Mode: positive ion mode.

Scan(title=1, parent_mz=304.3000, charge_state="1+", peakList={304.2998: (100.0, "C21H38N+ (precursor)"), 91.0547: (93.3, "C7H7+"), 212.2374: (39.3, "C14H30N+ (loss of C7H8)"), 58.0658: (35.6, "C3H8N+")})
-> Benzododecinium, CCCCCCCCCCCC[N+](C)(C)Cc1ccccc1 or a close isomer (C21H38N, [M]+). Elutes at 5.1 min.
Structure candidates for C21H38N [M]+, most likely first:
Benzododecinium, CCCCCCCCCCCC[N+](C)(C)Cc1ccccc1: 97%
other: 3%

Scan(title=2, parent_mz=203.1433, charge_state="1+", peakList={203.1432: (100.0, "C14H19O+ (precursor)"), 147.1170: (33.8, "C11H15+ (loss of C3H4O)"), 161.0959: (31.7, "C11H13O+ (loss of C3H6)"), 110.0604: 30.4, 185.1323: (23.3, "C14H17+ (loss of H2O)"), 143.0859: (22.9, "C11H11+ (loss of C3H8O)"), 95.0861: (22.5, "C7H11+"), 119.0855: (22.1, "C9H11+ (loss of C5H8O)"), 133.1013: (20.7, "C10H13+ (loss of C4H6O)"), 105.0701: (15.8, "C8H9+ (loss of C6H10O)")})
-> The ion is C14H19O+. Elutes at 5.1 min.

Scan(title=3, parent_mz=261.1236, charge_state="1+", peakList={136.0758: (100.0, "C8H10NO+ tyrosine immonium"), 70.0658: (81.7, "C4H8N+ pyrrolinium (proline/pyrrolidine immonium)"), 261.1245: (33.0, "C14H17N2O3+ (precursor)"), 98.0606: (27.4, "C5H8NO+"), 107.0496: (24.8, "C7H7O+ hydroxybenzyl"), 120.0810: 17.4, 155.0818: (15.8, "C7H11N2O2+ (piece *C1N=C(O)C2CCCN2C1=O)"), 154.0740: 6.4, 86.0969: 5.0, 147.0444: (4.9, "C9H7O2+")})
-> C14H16N2O3, seen as [M+H]+. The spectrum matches cyclo(tyrosyl-prolyl), O=C1C(Cc2ccc(O)cc2)N=C(O)C2CCCN12 (MSI level 2). Elutes at 5.1 min.

Scan(title=4, parent_mz=316.3213, charge_state="1+", peakList={316.3210: (100.0, "C19H42NO2+ (precursor)"), 106.0866: 29.0, 88.0762: 17.9, 57.0706: (11.9, "C4H9+"), 70.0658: 7.9, 71.0862: (6.5, "C5H11+"), 85.1016: (4.4, "C6H13+"), 298.3105: (3.8, "C19H40NO+ (loss of H2O)"), 102.0916: 1.5, 80.9482: 1.3})
-> The ion is C19H42NO2+. Elutes at 5.2 min.

Scan(title=5, parent_mz=304.3001, charge_state="1+", peakList={304.2998: (100.0, "C21H38N+ (precursor)"), 91.0547: (71.4, "C7H7+"), 212.2374: (31.2, "C14H30N+ (loss of C7H8)"), 58.0658: (26.4, "C3H8N+"), 80.0500: (10.5, "C5H6N+"), 171.0145: 4.7, 172.0133: 3.7, 238.0984: 3.3})
-> Benzododecinium, CCCCCCCCCCCC[N+](C)(C)Cc1ccccc1 or a close isomer (C21H38N, [M]+). Likely class: Benzene and substituted derivatives. Elutes at 5.2 min.
Structure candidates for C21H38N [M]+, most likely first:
Benzododecinium, CCCCCCCCCCCC[N+](C)(C)Cc1ccccc1: 95%
other: 5%

Scan(title=6, parent_mz=261.1233, charge_state="1+", peakList={136.0758: (100.0, "C8H10NO+ tyrosine immonium"), 70.0658: (83.5, "C4H8N+ pyrrolinium (proline/pyrrolidine immonium)"), 261.1240: (45.3, "C14H17N2O3+ (precursor)"), 98.0605: (32.4, "C5H8NO+"), 107.0495: (29.9, "C7H7O+ hydroxybenzyl"), 120.0811: 18.6, 155.0811: (15.6, "C7H11N2O2+ (piece *C1N=C(O)C2CCCN2C1=O)"), 154.0737: 7.0, 233.1279: 6.7, 86.0968: 4.6})
-> [M+H]+ of cyclo(tyrosyl-prolyl) (C14H16N2O3); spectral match. O=C1C(Cc2ccc(O)cc2)N=C(O)C2CCCN12. Elutes at 5.2 min.

Scan(title=7, parent_mz=485.2903, charge_state="1+", peakList={133.1013: (100.0, "C10H13+"), 91.0547: (21.1, "C7H7+"), 59.0499: 11.5, 105.0703: (4.5, "C8H9+")})
-> Level 3: C29H40O6 | [M+H]+ | CCCc1ccc(C2OC(C(O)CO)C3OC(c4ccc(CCC)cc4)OC(CCC)C3O2)cc1 or isomer. Elutes at 5.2 min.

Scan(title=8, parent_mz=242.2843, charge_state="1+", peakList={242.2842: (100.0, "C16H36N+ (precursor)"), 57.0706: (91.4, "C4H9+"), 71.0862: (65.8, "C5H11+"), 85.1017: (35.2, "C6H13+"), 152.0580: 4.8})
-> The ion is C16H36N+. Elutes at 5.2 min.

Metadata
Organism: Bacillus subtilis
This injection: treatment: asulam
Dataset: ChemProp2-Xenobiotic Metabolism
Tags: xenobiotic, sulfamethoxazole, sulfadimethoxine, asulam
